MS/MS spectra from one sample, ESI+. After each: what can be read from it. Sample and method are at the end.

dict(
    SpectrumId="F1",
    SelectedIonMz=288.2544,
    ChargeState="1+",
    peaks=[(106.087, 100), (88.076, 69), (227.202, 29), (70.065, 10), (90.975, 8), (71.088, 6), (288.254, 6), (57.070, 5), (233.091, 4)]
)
[M+H]+ of Lauryl diethanolamide (C16H33NO3); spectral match. CCCCCCCCCCCC(=O)N(CCO)CCO Chain, branch and double-bond positions are not determined. Observed at 938 s.
Annotated peaks: 288.254 C16H34NO3+ (precursor) | 227.202 C14H27O2+ (loss of C2H7NO) | 106.087 C4H12NO2+ | 88.076 C4H10NO+ | 70.065 C4H8N+ | 57.070 C4H9+

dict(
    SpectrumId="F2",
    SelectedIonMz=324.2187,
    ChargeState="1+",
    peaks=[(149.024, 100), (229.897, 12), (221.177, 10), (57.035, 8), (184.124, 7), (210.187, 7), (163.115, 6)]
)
Ion formula C18H30NO4+; adduct and structure open. Estimated probability 0.91. Observed at 946 s.
Annotated peaks: 221.177 C11H25O4+ | 210.187 C13H24NO+ | 149.024 C8H5O3+ | 57.035 C3H5O+

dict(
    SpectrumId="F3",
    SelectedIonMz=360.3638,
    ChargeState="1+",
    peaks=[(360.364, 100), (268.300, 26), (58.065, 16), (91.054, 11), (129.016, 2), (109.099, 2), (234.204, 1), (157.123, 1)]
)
[M]+ of C25H46N: Cetalkonium, CCCCCCCCCCCCCCCC[N+](C)(C)Cc1ccccc1, or an isomer much like it. Estimated probability 0.93. Observed at 966 s.
Annotated peaks: 360.364 C25H46N+ (precursor) | 268.300 C18H38N+ (loss of C7H8) | 91.054 C7H7+ | 58.065 C3H8N+
Structure candidates for C25H46N [M]+, most likely first: 93% Cetalkonium, CCCCCCCCCCCCCCCC[N+](C)(C)Cc1ccccc1 | 7% none of these

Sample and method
Species: Mus musculus
Acquired on: 6545 Q-TOF LC/MS
Preparation in this study: BALF extracted with chloroform-methanol-water (1:3:1); Agilent 6545 Q-TOF, Poroshell 120 SB-C18 reversed-phase column, positive ESI mode, MS1 threshold 1E4, MS2 1E3.
Health: ARDS
Material: bronchoalveolar lavage fluid
Extract: chloroform-methanol-water (1:3:1)
Treatment: ARDS, sham treatment
Latitude and longitude as deposited: 40.00 N, 83.02 W
Data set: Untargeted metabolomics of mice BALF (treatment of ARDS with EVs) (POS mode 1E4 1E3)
